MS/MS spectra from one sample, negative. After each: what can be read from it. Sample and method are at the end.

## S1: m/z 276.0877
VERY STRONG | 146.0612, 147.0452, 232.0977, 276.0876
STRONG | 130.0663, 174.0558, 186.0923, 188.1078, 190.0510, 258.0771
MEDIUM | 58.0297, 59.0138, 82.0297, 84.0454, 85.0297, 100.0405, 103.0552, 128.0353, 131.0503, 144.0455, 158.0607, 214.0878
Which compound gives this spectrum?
C14H14NO5-; most likely C14H15NO5 as [M-H]-. No structure assigned. Energy setting: 27.5.
Chance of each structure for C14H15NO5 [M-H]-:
  2-[[(E)-3-phenylprop-2-enoyl]amino]pentanedioic acid, O=C(O)CCC(NC(=O)C=Cc1ccccc1)C(=O)O (0.41)
  2-[(4-ethenylbenzoyl)amino]pentanedioic acid, C=Cc1ccc(C(=O)NC(CCC(=O)O)C(=O)O)cc1 (0.20)
  2-amino-2-(4-ethenylbenzoyl)pentanedioic acid, C=Cc1ccc(C(=O)C(N)(CCC(=O)O)C(=O)O)cc1 (0.06)
  2-(1-methyl-3-oxo-1H-isoindol-2-yl)pentanedioic acid, CC1c2ccccc2C(=O)N1C(CCC(=O)O)C(=O)O (0.03)
  none of these (0.30)
Peak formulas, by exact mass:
  m/z 58.0297 C2H4NO-
  m/z 59.0138 C2H3O2-
  m/z 82.0297 C4H4NO- (loss of C10H10O4)
  m/z 84.0454 C4H6NO- (loss of C10H8O4)
  m/z 85.0297 C4H5O2- (loss of C10H9NO3)
  m/z 100.0405 C4H6NO2- (loss of C10H8O3)
  m/z 103.0552 C8H7- (loss of C6H7NO5)
  m/z 128.0353 C5H6NO3- (loss of C9H8O2)
  m/z 130.0663 C9H8N- (loss of C5H6O5)
  m/z 131.0503 C9H7O- (loss of C5H7NO4)
  m/z 144.0455 C9H6NO- (loss of C5H8O4)
  m/z 146.0612 C9H8NO- (loss of C5H6O4)
  m/z 147.0452 C9H7O2- (loss of C5H7NO3)
  m/z 158.0607 C10H8NO- (loss of C4H6O4)
  m/z 174.0558 C10H8NO2- (loss of C4H6O3)
  m/z 186.0923 C12H12NO- (loss of C2H2O4)
  m/z 188.1078 C12H14NO- (loss of C2O4)
  m/z 190.0510 C10H8NO3- (loss of C4H6O2)
  m/z 214.0878 C13H12NO2- (loss of CH2O3)
  m/z 232.0977 C13H14NO3- (loss of CO2)
  m/z 258.0771 C14H12NO4- (loss of H2O)
  m/z 276.0876 precursor

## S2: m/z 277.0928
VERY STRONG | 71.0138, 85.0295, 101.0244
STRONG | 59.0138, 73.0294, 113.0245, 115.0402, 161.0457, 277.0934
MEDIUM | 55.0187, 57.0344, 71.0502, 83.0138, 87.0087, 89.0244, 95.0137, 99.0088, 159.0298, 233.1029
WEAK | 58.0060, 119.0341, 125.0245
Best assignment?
Ion formula C11H17O8-; adduct and structure open. Energy setting: 27.5.
Peak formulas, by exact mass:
  m/z 55.0187 C3H3O-
  m/z 57.0344 C3H5O-
  m/z 59.0138 C2H3O2-
  m/z 71.0138 C3H3O2-
  m/z 71.0502 C4H7O-
  m/z 73.0294 C3H5O2-
  m/z 83.0138 C4H3O2- (loss of C7H14O6)
  m/z 85.0295 C4H5O2- (loss of C7H12O6)
  m/z 87.0087 C3H3O3- (loss of C8H14O5)
  m/z 89.0244 C3H5O3- (loss of C8H12O5)
  m/z 95.0137 C5H3O2- (loss of C6H14O6)
  m/z 99.0088 C4H3O3- (loss of C7H14O5)
  m/z 101.0244 C4H5O3- (loss of C7H12O5)
  m/z 113.0245 C5H5O3- (loss of C6H12O5)
  m/z 115.0402 C5H7O3- (loss of C6H10O5)
  m/z 159.0298 C6H7O5- (loss of C5H10O3)
  m/z 161.0457 C6H9O5- (loss of C5H8O3)
  m/z 233.1029 C10H17O6- (loss of CO2)
  m/z 277.0934 precursor

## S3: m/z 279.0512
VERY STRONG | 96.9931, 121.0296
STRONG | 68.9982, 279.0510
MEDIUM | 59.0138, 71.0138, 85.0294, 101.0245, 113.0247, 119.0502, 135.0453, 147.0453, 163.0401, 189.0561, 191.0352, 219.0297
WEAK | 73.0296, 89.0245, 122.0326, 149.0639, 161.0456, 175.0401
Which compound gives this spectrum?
C13H11O7-; most likely C13H12O7 as [M-H]-. No structure assigned. Likely class: Benzene and substituted derivatives. Energy setting: 27.5.
Chance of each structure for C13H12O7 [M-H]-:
  O=C(OC1C(=O)OC(C(O)CO)C1=O)c1ccccc1 (0.21)
  O=C1OC(C(O)CO)C(OC(=O)c2ccccc2)=C1O (0.17)
  O=C1OC(C(O)COC(=O)c2ccccc2)C(O)=C1O (0.04)
  none of these (0.58)
Peak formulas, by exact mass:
  m/z 59.0138 C2H3O2-
  m/z 68.9982 C3HO2-
  m/z 71.0138 C3H3O2-
  m/z 85.0294 C4H5O2- (loss of C9H6O5)
  m/z 96.9931 C4HO3- (loss of C9H10O4)
  m/z 101.0245 C4H5O3- (loss of C9H6O4)
  m/z 113.0247 C5H5O3- (loss of C8H6O4)
  m/z 119.0502 C8H7O- (loss of C5H4O6)
  m/z 121.0296 C7H5O2- (loss of C6H6O5)
  m/z 135.0453 C8H7O2- (loss of C5H4O5)
  m/z 147.0453 C9H7O2- (loss of C4H4O5)
  m/z 163.0401 C9H7O3- (loss of C4H4O4)
  m/z 189.0561 C11H9O3- (loss of C2H2O4)
  m/z 191.0352 C10H7O4- (loss of C3H4O3)
  m/z 219.0297 C11H7O5- (loss of C2H4O2)
  m/z 279.0510 precursor

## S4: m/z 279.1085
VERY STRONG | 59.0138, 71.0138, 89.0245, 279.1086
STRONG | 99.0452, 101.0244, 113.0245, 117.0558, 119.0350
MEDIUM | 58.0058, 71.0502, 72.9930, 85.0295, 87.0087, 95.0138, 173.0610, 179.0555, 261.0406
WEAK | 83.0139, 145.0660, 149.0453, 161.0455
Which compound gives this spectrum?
C11H19O8-; most likely C11H20O8 as [M-H]-. No structure assigned. Energy setting: 27.5.
Peak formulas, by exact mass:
  m/z 59.0138 C2H3O2-
  m/z 71.0138 C3H3O2-
  m/z 71.0502 C4H7O-
  m/z 72.9930 C2HO3-
  m/z 85.0295 C4H5O2- (loss of C7H14O6)
  m/z 87.0087 C3H3O3- (loss of C8H16O5)
  m/z 89.0245 C3H5O3- (loss of C8H14O5)
  m/z 95.0138 C5H3O2- (loss of C6H16O6)
  m/z 99.0452 C5H7O2- (loss of C6H12O6)
  m/z 101.0244 C4H5O3- (loss of C7H14O5)
  m/z 113.0245 C5H5O3- (loss of C6H14O5)
  m/z 117.0558 C5H9O3- (loss of C6H10O5)
  m/z 119.0350 C4H7O4- (loss of C7H12O4)
  m/z 279.1086 precursor

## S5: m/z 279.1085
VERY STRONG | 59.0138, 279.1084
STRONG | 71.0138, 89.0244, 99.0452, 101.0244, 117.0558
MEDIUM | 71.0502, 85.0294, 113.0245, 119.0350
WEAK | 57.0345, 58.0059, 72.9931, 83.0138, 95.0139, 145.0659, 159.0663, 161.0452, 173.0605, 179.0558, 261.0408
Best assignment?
C11H19O8-; most likely C11H20O8 as [M-H]-. No structure assigned. Energy setting: 27.5.
Peak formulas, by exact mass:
  m/z 59.0138 C2H3O2-
  m/z 71.0138 C3H3O2-
  m/z 71.0502 C4H7O-
  m/z 85.0294 C4H5O2- (loss of C7H14O6)
  m/z 89.0244 C3H5O3- (loss of C8H14O5)
  m/z 95.0139 C5H3O2- (loss of C6H16O6)
  m/z 99.0452 C5H7O2- (loss of C6H12O6)
  m/z 101.0244 C4H5O3- (loss of C7H14O5)
  m/z 113.0245 C5H5O3- (loss of C6H14O5)
  m/z 117.0558 C5H9O3- (loss of C6H10O5)
  m/z 119.0350 C4H7O4- (loss of C7H12O4)
  m/z 279.1084 precursor

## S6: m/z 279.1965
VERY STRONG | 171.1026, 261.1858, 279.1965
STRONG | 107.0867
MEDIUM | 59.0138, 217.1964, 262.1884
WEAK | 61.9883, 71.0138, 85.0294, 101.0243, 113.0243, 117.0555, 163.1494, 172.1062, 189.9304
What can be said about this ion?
Ion formula C17H27O3-; adduct and structure open. Likely class: Fatty Acyls. Energy setting: 27.5.
Peak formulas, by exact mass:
  m/z 59.0138 C2H3O2-
  m/z 107.0867 C8H11- (loss of C9H16O3)
  m/z 171.1026 C9H15O3- (loss of C8H12)
  m/z 217.1964 C16H25- (loss of CH2O3)
  m/z 261.1858 C17H25O2- (loss of H2O)
  m/z 279.1965 precursor

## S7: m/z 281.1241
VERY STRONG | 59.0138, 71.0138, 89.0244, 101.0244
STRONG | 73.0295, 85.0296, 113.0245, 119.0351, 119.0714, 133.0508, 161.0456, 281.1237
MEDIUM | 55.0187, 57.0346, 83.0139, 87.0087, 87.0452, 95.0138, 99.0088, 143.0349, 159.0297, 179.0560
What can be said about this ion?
Ion formula C11H21O8-; adduct and structure open. Energy setting: 27.5.
Peak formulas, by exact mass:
  m/z 55.0187 C3H3O-
  m/z 57.0346 C3H5O-
  m/z 59.0138 C2H3O2-
  m/z 71.0138 C3H3O2-
  m/z 73.0295 C3H5O2-
  m/z 83.0139 C4H3O2- (loss of C7H18O6)
  m/z 85.0296 C4H5O2- (loss of C7H16O6)
  m/z 87.0087 C3H3O3- (loss of C8H18O5)
  m/z 87.0452 C4H7O2- (loss of C7H14O6)
  m/z 89.0244 C3H5O3- (loss of C8H16O5)
  m/z 95.0138 C5H3O2- (loss of C6H18O6)
  m/z 99.0088 C4H3O3- (loss of C7H18O5)
  m/z 101.0244 C4H5O3- (loss of C7H16O5)
  m/z 113.0245 C5H5O3- (loss of C6H16O5)
  m/z 119.0351 C4H7O4- (loss of C7H14O4)
  m/z 119.0714 C5H11O3- (loss of C6H10O5)
  m/z 133.0508 C5H9O4- (loss of C6H12O4)
  m/z 143.0349 C6H7O4- (loss of C5H14O4)
  m/z 161.0456 C6H9O5- (loss of C5H12O3)
  m/z 179.0560 C6H11O6- (loss of C5H10O2)
  m/z 281.1237 precursor

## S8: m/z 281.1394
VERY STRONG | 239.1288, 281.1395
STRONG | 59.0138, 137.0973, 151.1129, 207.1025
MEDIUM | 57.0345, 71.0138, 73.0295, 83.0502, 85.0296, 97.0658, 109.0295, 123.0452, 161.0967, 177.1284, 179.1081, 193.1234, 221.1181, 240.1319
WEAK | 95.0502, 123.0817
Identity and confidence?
Ion formula C15H21O5-; adduct and structure open. Energy setting: 27.5.
Peak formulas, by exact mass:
  m/z 57.0345 C3H5O-
  m/z 59.0138 C2H3O2-
  m/z 71.0138 C3H3O2-
  m/z 73.0295 C3H5O2-
  m/z 83.0502 C5H7O- (loss of C10H14O4)
  m/z 85.0296 C4H5O2- (loss of C11H16O3)
  m/z 95.0502 C6H7O- (loss of C9H14O4)
  m/z 97.0658 C6H9O- (loss of C9H12O4)
  m/z 109.0295 C6H5O2- (loss of C9H16O3)
  m/z 123.0452 C7H7O2- (loss of C8H14O3)
  m/z 123.0817 C8H11O- (loss of C7H10O4)
  m/z 137.0973 C9H13O- (loss of C6H8O4)
  m/z 151.1129 C10H15O- (loss of C5H6O4)
  m/z 161.0967 C11H13O- (loss of C4H8O4)
  m/z 177.1284 C12H17O- (loss of C3H4O4)
  m/z 179.1081 C11H15O2- (loss of C4H6O3)
  m/z 193.1234 C12H17O2- (loss of C3H4O3)
  m/z 207.1025 C12H15O3- (loss of C3H6O2)
  m/z 221.1181 C13H17O3- (loss of C2H4O2)
  m/z 239.1288 C13H19O4- (loss of C2H2O)
  m/z 281.1395 precursor

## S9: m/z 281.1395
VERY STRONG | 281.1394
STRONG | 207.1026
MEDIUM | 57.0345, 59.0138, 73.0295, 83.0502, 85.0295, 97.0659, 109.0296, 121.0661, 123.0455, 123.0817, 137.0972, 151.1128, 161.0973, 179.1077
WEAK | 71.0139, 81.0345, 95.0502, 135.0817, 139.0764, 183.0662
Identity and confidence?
Ion formula C15H21O5-; adduct and structure open. Energy setting: 27.5.
Peak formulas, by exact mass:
  m/z 57.0345 C3H5O-
  m/z 59.0138 C2H3O2-
  m/z 71.0139 C3H3O2-
  m/z 73.0295 C3H5O2-
  m/z 81.0345 C5H5O-
  m/z 83.0502 C5H7O- (loss of C10H14O4)
  m/z 85.0295 C4H5O2- (loss of C11H16O3)
  m/z 95.0502 C6H7O- (loss of C9H14O4)
  m/z 97.0659 C6H9O- (loss of C9H12O4)
  m/z 109.0296 C6H5O2- (loss of C9H16O3)
  m/z 121.0661 C8H9O- (loss of C7H12O4)
  m/z 123.0455 C7H7O2- (loss of C8H14O3)
  m/z 123.0817 C8H11O- (loss of C7H10O4)
  m/z 135.0817 C9H11O- (loss of C6H10O4)
  m/z 137.0972 C9H13O- (loss of C6H8O4)
  m/z 139.0764 C8H11O2- (loss of C7H10O3)
  m/z 151.1128 C10H15O- (loss of C5H6O4)
  m/z 161.0973 C11H13O- (loss of C4H8O4)
  m/z 179.1077 C11H15O2- (loss of C4H6O3)
  m/z 183.0662 C9H11O4- (loss of C6H10O)
  m/z 207.1026 C12H15O3- (loss of C3H6O2)
  m/z 281.1394 precursor

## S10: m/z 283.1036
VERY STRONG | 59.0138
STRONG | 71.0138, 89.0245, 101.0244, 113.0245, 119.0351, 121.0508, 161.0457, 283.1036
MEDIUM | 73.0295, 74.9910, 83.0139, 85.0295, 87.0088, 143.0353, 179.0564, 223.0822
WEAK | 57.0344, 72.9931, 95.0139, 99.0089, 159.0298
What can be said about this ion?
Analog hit: Trehalose | OCC1OC(OC2OC(CO)C(O)C(O)C2O)C(O)C(O)C1O | [M-H]- | delta -58.0055 | -C2H2O2. 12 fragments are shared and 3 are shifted. Formula C10H20O9, [M-H]-. The formula is firmer than the structure. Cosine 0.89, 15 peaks. Energy setting: 27.5.
Peak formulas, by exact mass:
  m/z 57.0344 C3H5O-
  m/z 59.0138 C2H3O2-
  m/z 71.0138 C3H3O2-
  m/z 72.9931 C2HO3-
  m/z 73.0295 C3H5O2-
  m/z 83.0139 C4H3O2-
  m/z 85.0295 C4H5O2- (loss of C6H14O7)
  m/z 87.0088 C3H3O3- (loss of C7H16O6)
  m/z 89.0245 C3H5O3- (loss of C7H14O6)
  m/z 95.0139 C5H3O2- (loss of C5H16O7)
  m/z 99.0089 C4H3O3- (loss of C6H16O6)
  m/z 101.0244 C4H5O3- (loss of C6H14O6)
  m/z 113.0245 C5H5O3- (loss of C5H14O6)
  m/z 119.0351 C4H7O4- (loss of C6H12O5)
  m/z 121.0508 C4H9O4- (loss of C6H10O5)
  m/z 143.0353 C6H7O4- (loss of C4H12O5)
  m/z 161.0457 C6H9O5- (loss of C4H10O4)
  m/z 179.0564 C6H11O6- (loss of C4H8O3)
  m/z 283.1036 precursor

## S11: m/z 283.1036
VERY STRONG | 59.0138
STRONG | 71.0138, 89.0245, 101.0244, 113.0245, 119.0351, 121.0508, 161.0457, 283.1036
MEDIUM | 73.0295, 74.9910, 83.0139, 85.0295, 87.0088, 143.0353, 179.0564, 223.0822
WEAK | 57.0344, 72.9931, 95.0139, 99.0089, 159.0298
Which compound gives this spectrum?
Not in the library, but it fragments like Trehalose (OCC1OC(OC2OC(CO)C(O)C(O)C2O)C(O)C(O)C1O) offset by -58.0055 = -C2H2O2. 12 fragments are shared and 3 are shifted. Ion C10H19O9-, neutral C10H20O9. Treat the relationship as a lead only. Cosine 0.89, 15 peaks. Energy setting: 27.5.
Peak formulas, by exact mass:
  m/z 57.0344 C3H5O-
  m/z 59.0138 C2H3O2-
  m/z 71.0138 C3H3O2-
  m/z 72.9931 C2HO3-
  m/z 73.0295 C3H5O2-
  m/z 83.0139 C4H3O2-
  m/z 85.0295 C4H5O2- (loss of C6H14O7)
  m/z 87.0088 C3H3O3- (loss of C7H16O6)
  m/z 89.0245 C3H5O3- (loss of C7H14O6)
  m/z 95.0139 C5H3O2- (loss of C5H16O7)
  m/z 99.0089 C4H3O3- (loss of C6H16O6)
  m/z 101.0244 C4H5O3- (loss of C6H14O6)
  m/z 113.0245 C5H5O3- (loss of C5H14O6)
  m/z 119.0351 C4H7O4- (loss of C6H12O5)
  m/z 121.0508 C4H9O4- (loss of C6H10O5)
  m/z 143.0353 C6H7O4- (loss of C4H12O5)
  m/z 161.0457 C6H9O5- (loss of C4H10O4)
  m/z 179.0564 C6H11O6- (loss of C4H8O3)
  m/z 283.1036 precursor

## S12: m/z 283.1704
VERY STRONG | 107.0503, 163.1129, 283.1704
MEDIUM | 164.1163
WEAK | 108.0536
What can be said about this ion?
C19H23O2-; most likely C19H24O2 as [M-H]-. No structure assigned. Likely class: Benzene and substituted derivatives. Energy setting: 27.5.
Chance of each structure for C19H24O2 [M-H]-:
  Cc1ccc(O)c(Cc2cc(C)cc(C(C)(C)C)c2O)c1 (0.47)
  none of these (0.53)
Peak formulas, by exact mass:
  m/z 107.0503 C7H7O- (loss of C12H16O)
  m/z 163.1129 C11H15O- (loss of C8H8O)
  m/z 283.1704 precursor

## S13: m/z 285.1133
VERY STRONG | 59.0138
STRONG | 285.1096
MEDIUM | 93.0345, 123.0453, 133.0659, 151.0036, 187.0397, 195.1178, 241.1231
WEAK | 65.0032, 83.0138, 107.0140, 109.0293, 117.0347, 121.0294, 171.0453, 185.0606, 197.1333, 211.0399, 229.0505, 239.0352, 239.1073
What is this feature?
Ion formula C17H17O4-; adduct and structure open. Energy setting: 27.5.
Peak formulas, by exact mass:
  m/z 59.0138 C2H3O2-
  m/z 93.0345 C6H5O- (loss of C11H12O3)
  m/z 123.0453 C7H7O2- (loss of C10H10O2)
  m/z 133.0659 C9H9O- (loss of C8H8O3)
  m/z 187.0397 C11H7O3- (loss of C6H10O)
  m/z 195.1178 C15H15- (loss of C2H2O4)

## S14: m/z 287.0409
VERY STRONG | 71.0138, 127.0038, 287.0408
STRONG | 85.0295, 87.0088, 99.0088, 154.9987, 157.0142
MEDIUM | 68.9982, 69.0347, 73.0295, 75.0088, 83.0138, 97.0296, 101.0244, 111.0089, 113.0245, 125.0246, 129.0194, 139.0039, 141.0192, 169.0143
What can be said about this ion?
C11H11O9-; most likely C11H12O9 as [M-H]-. No structure assigned. Energy setting: 27.5.
Peak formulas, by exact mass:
  m/z 68.9982 C3HO2-
  m/z 69.0347 C4H5O-
  m/z 71.0138 C3H3O2-
  m/z 73.0295 C3H5O2-
  m/z 75.0088 C2H3O3-
  m/z 83.0138 C4H3O2-
  m/z 85.0295 C4H5O2-
  m/z 87.0088 C3H3O3-
  m/z 97.0296 C5H5O2- (loss of C6H6O7)
  m/z 99.0088 C4H3O3- (loss of C7H8O6)
  m/z 101.0244 C4H5O3- (loss of C7H6O6)
  m/z 111.0089 C5H3O3- (loss of C6H8O6)
  m/z 113.0245 C5H5O3- (loss of C6H6O6)
  m/z 125.0246 C6H5O3- (loss of C5H6O6)
  m/z 127.0038 C5H3O4- (loss of C6H8O5)
  m/z 129.0194 C5H5O4- (loss of C6H6O5)
  m/z 141.0192 C6H5O4- (loss of C5H6O5)
  m/z 157.0142 C6H5O5- (loss of C5H6O4)
  m/z 169.0143 C7H5O5- (loss of C4H6O4)
  m/z 287.0408 precursor

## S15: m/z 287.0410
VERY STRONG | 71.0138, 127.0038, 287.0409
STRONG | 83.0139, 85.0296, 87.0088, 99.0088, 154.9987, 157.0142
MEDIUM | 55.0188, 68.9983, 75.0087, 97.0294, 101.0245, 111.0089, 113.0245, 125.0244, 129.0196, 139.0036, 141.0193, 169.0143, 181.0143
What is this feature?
C11H11O9-; most likely C11H12O9 as [M-H]-. No structure assigned. Energy setting: 27.5.
Peak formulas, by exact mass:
  m/z 55.0188 C3H3O-
  m/z 68.9983 C3HO2-
  m/z 71.0138 C3H3O2-
  m/z 75.0087 C2H3O3-
  m/z 83.0139 C4H3O2-
  m/z 85.0296 C4H5O2-
  m/z 87.0088 C3H3O3-
  m/z 97.0294 C5H5O2- (loss of C6H6O7)
  m/z 99.0088 C4H3O3- (loss of C7H8O6)
  m/z 101.0245 C4H5O3- (loss of C7H6O6)
  m/z 111.0089 C5H3O3- (loss of C6H8O6)
  m/z 113.0245 C5H5O3- (loss of C6H6O6)
  m/z 125.0244 C6H5O3- (loss of C5H6O6)
  m/z 127.0038 C5H3O4- (loss of C6H8O5)
  m/z 129.0196 C5H5O4- (loss of C6H6O5)
  m/z 141.0193 C6H5O4- (loss of C5H6O5)
  m/z 157.0142 C6H5O5- (loss of C5H6O4)
  m/z 169.0143 C7H5O5- (loss of C4H6O4)
  m/z 181.0143 C8H5O5- (loss of C3H6O4)
  m/z 287.0409 precursor

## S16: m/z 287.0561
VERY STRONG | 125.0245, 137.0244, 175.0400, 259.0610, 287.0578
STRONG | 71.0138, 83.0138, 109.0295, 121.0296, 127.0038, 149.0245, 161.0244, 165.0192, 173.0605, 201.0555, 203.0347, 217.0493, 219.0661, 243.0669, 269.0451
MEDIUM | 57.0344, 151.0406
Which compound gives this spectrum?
Ion formula C15H11O6-; adduct and structure open. Energy setting: 27.5.
Peak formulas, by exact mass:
  m/z 57.0344 C3H5O-
  m/z 71.0138 C3H3O2-
  m/z 83.0138 C4H3O2-
  m/z 109.0295 C6H5O2- (loss of C9H6O4)
  m/z 121.0296 C7H5O2- (loss of C8H6O4)
  m/z 125.0245 C6H5O3- (loss of C9H6O3)
  m/z 127.0038 C5H3O4- (loss of C10H8O2)
  m/z 137.0244 C7H5O3- (loss of C8H6O3)
  m/z 149.0245 C8H5O3- (loss of C7H6O3)
  m/z 151.0406 C8H7O3- (loss of C7H4O3)
  m/z 161.0244 C9H5O3- (loss of C6H6O3)
  m/z 165.0192 C8H5O4- (loss of C7H6O2)
  m/z 173.0605 C11H9O2- (loss of C4H2O4)
  m/z 175.0400 C10H7O3- (loss of C5H4O3)
  m/z 201.0555 C12H9O3- (loss of C3H2O3)
  m/z 203.0347 C11H7O4- (loss of C4H4O2)
  m/z 243.0669 C14H11O4- (loss of CO2)
  m/z 259.0610 C14H11O5- (loss of CO)
  m/z 287.0578 precursor

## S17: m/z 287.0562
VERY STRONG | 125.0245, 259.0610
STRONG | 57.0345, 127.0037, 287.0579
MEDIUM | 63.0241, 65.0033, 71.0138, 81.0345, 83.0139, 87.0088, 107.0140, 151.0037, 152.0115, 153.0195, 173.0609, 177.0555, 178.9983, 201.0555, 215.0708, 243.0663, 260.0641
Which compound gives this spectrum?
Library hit: Dihydrokaempferol; C15H12O6; [M-H]-; C1(=O)c2c(O)cc(O)cc2OC(c2ccc(O)cc2)C1O. The isomer Maesopsin (O=C1c2c(O)cc(O)cc2OC1(O)Cc1ccc(O)cc1) fits about as well. Compound class: Flavonoids. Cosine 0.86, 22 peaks. Energy setting: 27.5.
Peak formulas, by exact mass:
  m/z 57.0345 C3H5O-
  m/z 65.0033 C4HO-
  m/z 83.0139 C4H3O2-
  m/z 125.0245 C6H5O3- (loss of C9H6O3)
  m/z 152.0115 C7H4O4-•
  m/z 153.0195 C7H5O4- (loss of C8H6O2)
  m/z 173.0609 C11H9O2- (loss of C4H2O4)
  m/z 201.0555 C12H9O3- (loss of C3H2O3)
  m/z 243.0663 C14H11O4- (loss of CO2)
  m/z 259.0610 C14H11O5- (loss of CO)
  m/z 287.0579 precursor

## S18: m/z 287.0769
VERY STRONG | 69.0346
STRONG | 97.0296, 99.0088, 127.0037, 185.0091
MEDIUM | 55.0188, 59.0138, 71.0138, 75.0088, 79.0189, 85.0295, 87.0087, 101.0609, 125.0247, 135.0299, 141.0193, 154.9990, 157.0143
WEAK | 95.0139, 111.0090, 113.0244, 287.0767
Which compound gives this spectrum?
C12H15O8-; most likely C12H16O8 as [M-H]-. No structure assigned. Energy setting: 27.5.
Peak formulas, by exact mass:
  m/z 55.0188 C3H3O-
  m/z 59.0138 C2H3O2-
  m/z 69.0346 C4H5O-
  m/z 71.0138 C3H3O2-
  m/z 75.0088 C2H3O3-
  m/z 79.0189 C5H3O-
  m/z 85.0295 C4H5O2-
  m/z 87.0087 C3H3O3-
  m/z 97.0296 C5H5O2- (loss of C7H10O6)
  m/z 99.0088 C4H3O3- (loss of C8H12O5)
  m/z 101.0609 C5H9O2- (loss of C7H6O6)
  m/z 125.0247 C6H5O3- (loss of C6H10O5)
  m/z 127.0037 C5H3O4- (loss of C7H12O4)
  m/z 135.0299 C4H7O5- (loss of C8H8O3)
  m/z 141.0193 C6H5O4- (loss of C6H10O4)
  m/z 157.0143 C6H5O5- (loss of C6H10O3)
  m/z 185.0091 C7H5O6- (loss of C5H10O2)
  m/z 287.0767 precursor

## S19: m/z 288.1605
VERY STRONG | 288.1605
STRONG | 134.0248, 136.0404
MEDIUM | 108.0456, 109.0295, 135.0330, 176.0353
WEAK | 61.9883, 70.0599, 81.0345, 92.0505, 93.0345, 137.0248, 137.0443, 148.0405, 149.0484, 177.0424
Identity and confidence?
C17H22NO3-; most likely C17H23NO3 as [M-H]-. No structure assigned. Energy setting: 27.5.
Peak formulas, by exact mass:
  m/z 81.0345 C5H5O-
  m/z 93.0345 C6H5O- (loss of C11H17NO2)
  m/z 108.0456 C6H6NO- (loss of C11H16O2)
  m/z 109.0295 C6H5O2- (loss of C11H17NO)
  m/z 134.0248 C7H4NO2- (loss of C10H18O)
  m/z 135.0330 C7H5NO2-•
  m/z 136.0404 C7H6NO2- (loss of C10H16O)
  m/z 137.0248 C7H5O3- (loss of C10H17N)
  m/z 176.0353 C9H6NO3- (loss of C8H16)
  m/z 288.1605 precursor

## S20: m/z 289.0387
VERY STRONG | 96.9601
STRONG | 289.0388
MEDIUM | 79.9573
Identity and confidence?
C11H13O7S-; most likely C11H14O7S as [M-H]-. No structure assigned. Energy setting: 27.5.
Peak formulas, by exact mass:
  m/z 96.9601 HO4S- (loss of C11H12O3)
  m/z 289.0388 precursor

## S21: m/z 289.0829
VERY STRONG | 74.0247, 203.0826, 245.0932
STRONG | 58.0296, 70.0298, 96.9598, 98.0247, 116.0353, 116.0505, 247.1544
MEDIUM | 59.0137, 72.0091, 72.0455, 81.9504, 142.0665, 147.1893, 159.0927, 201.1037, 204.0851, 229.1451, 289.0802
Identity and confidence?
C14H13N2O5-; most likely C14H14N2O5 as [M-H]-. No structure assigned. Likely class: Carboxylic acids and derivatives. Energy setting: 27.5.
Chance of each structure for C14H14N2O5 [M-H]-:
  Malonyltryptophan, O=C(O)CC(=O)NC(Cc1c[nH]c2ccccc12)C(=O)O (0.16)
  none of these (0.84)
Peak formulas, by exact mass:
  m/z 58.0296 C2H4NO-
  m/z 59.0137 C2H3O2-
  m/z 70.0298 C3H4NO-
  m/z 72.0091 C2H2NO2-
  m/z 72.0455 C3H6NO-
  m/z 74.0247 C2H4NO2-
  m/z 98.0247 C4H4NO2- (loss of C10H9NO3)
  m/z 116.0353 C4H6NO3- (loss of C10H7NO2)
  m/z 116.0505 C8H6N- (loss of C6H7NO5)
  m/z 142.0665 C10H8N- (loss of C4H5NO5)
  m/z 159.0927 C10H11N2- (loss of C4H2O5)
  m/z 201.1037 C12H13N2O- (loss of C2O4)
  m/z 203.0826 C11H11N2O2- (loss of C3H2O3)
  m/z 245.0932 C13H13N2O3- (loss of CO2)

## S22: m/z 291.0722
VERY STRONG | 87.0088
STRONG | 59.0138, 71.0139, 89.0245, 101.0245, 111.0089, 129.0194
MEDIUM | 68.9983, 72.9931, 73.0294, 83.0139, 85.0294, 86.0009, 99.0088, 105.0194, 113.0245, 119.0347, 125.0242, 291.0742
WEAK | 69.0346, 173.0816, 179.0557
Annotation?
C11H15O9-; most likely C11H16O9 as [M-H]-. No structure assigned. Energy setting: 27.5.
Peak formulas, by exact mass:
  m/z 59.0138 C2H3O2-
  m/z 68.9983 C3HO2-
  m/z 71.0139 C3H3O2-
  m/z 72.9931 C2HO3-
  m/z 73.0294 C3H5O2-
  m/z 83.0139 C4H3O2-
  m/z 85.0294 C4H5O2-
  m/z 87.0088 C3H3O3-
  m/z 89.0245 C3H5O3-
  m/z 99.0088 C4H3O3- (loss of C7H12O6)
  m/z 101.0245 C4H5O3- (loss of C7H10O6)
  m/z 105.0194 C3H5O4- (loss of C8H10O5)
  m/z 111.0089 C5H3O3- (loss of C6H12O6)
  m/z 113.0245 C5H5O3- (loss of C6H10O6)
  m/z 119.0347 C4H7O4- (loss of C7H8O5)
  m/z 125.0242 C6H5O3- (loss of C5H10O6)
  m/z 129.0194 C5H5O4- (loss of C6H10O5)
  m/z 291.0742 precursor

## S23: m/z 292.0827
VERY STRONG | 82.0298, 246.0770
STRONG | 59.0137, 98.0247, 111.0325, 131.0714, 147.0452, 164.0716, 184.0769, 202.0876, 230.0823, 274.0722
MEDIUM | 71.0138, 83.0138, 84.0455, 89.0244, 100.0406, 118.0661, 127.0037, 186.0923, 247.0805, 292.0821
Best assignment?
Ion formula C14H14NO6-; adduct and structure open. Likely class: Carboxylic acids and derivatives. Energy setting: 27.5.
Peak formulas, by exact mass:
  m/z 59.0137 C2H3O2-
  m/z 71.0138 C3H3O2-
  m/z 82.0298 C4H4NO-
  m/z 83.0138 C4H3O2-
  m/z 84.0455 C4H6NO-
  m/z 89.0244 C3H5O3-
  m/z 98.0247 C4H4NO2- (loss of C10H10O4)
  m/z 100.0406 C4H6NO2- (loss of C10H8O4)
  m/z 111.0325 C5H5NO2-•
  m/z 118.0661 C8H8N- (loss of C6H6O6)
  m/z 127.0037 C5H3O4- (loss of C9H11NO2)
  m/z 147.0452 C9H7O2- (loss of C5H7NO4)
  m/z 164.0716 C9H10NO2- (loss of C5H4O4)
  m/z 184.0769 C12H10NO- (loss of C2H4O5)
  m/z 186.0923 C12H12NO- (loss of C2H2O5)
  m/z 202.0876 C12H12NO2- (loss of C2H2O4)
  m/z 230.0823 C13H12NO3- (loss of CH2O3)
  m/z 246.0770 C13H12NO4- (loss of CH2O2)
  m/z 274.0722 C14H12NO5- (loss of H2O)
  m/z 292.0821 precursor

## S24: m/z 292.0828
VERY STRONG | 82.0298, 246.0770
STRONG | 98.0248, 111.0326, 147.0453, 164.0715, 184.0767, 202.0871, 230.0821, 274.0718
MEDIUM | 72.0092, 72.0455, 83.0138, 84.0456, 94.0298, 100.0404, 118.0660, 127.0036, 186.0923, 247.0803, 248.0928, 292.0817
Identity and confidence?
Ion formula C14H14NO6-; adduct and structure open. Likely class: Carboxylic acids and derivatives. Energy setting: 27.5.
Peak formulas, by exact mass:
  m/z 72.0092 C2H2NO2-
  m/z 72.0455 C3H6NO-
  m/z 82.0298 C4H4NO-
  m/z 83.0138 C4H3O2-
  m/z 84.0456 C4H6NO-
  m/z 94.0298 C5H4NO- (loss of C9H10O5)
  m/z 98.0248 C4H4NO2- (loss of C10H10O4)
  m/z 100.0404 C4H6NO2- (loss of C10H8O4)
  m/z 111.0326 C5H5NO2-•
  m/z 118.0660 C8H8N- (loss of C6H6O6)
  m/z 127.0036 C5H3O4- (loss of C9H11NO2)
  m/z 147.0453 C9H7O2- (loss of C5H7NO4)
  m/z 164.0715 C9H10NO2- (loss of C5H4O4)
  m/z 184.0767 C12H10NO- (loss of C2H4O5)
  m/z 186.0923 C12H12NO- (loss of C2H2O5)
  m/z 202.0871 C12H12NO2- (loss of C2H2O4)
  m/z 230.0821 C13H12NO3- (loss of CH2O3)
  m/z 246.0770 C13H12NO4- (loss of CH2O2)
  m/z 248.0928 C13H14NO4- (loss of CO2)
  m/z 292.0817 precursor

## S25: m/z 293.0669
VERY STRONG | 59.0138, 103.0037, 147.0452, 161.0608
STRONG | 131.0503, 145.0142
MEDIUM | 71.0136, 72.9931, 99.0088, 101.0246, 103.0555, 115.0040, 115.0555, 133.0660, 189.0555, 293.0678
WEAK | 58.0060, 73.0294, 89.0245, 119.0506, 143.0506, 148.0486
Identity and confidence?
C14H13O7-; most likely C14H14O7 as [M-H]-. No structure assigned. Energy setting: 27.5.
Peak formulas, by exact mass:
  m/z 59.0138 C2H3O2-
  m/z 71.0136 C3H3O2-
  m/z 72.9931 C2HO3-
  m/z 99.0088 C4H3O3- (loss of C10H10O4)
  m/z 101.0246 C4H5O3- (loss of C10H8O4)
  m/z 103.0037 C3H3O4- (loss of C11H10O3)
  m/z 103.0555 C8H7- (loss of C6H6O7)
  m/z 115.0040 C4H3O4- (loss of C10H10O3)
  m/z 115.0555 C9H7- (loss of C5H6O7)
  m/z 131.0503 C9H7O- (loss of C5H6O6)
  m/z 133.0660 C9H9O- (loss of C5H4O6)
  m/z 145.0142 C5H5O5- (loss of C9H8O2)
  m/z 147.0452 C9H7O2- (loss of C5H6O5)
  m/z 161.0608 C10H9O2- (loss of C4H4O5)
  m/z 189.0555 C11H9O3- (loss of C3H4O4)
  m/z 293.0678 precursor

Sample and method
Study organism: Euonymus alatus
MS platform: Q Exactive
Project: Reference metabolome of Euonymus alatus, several tissues, redundant spectra removed
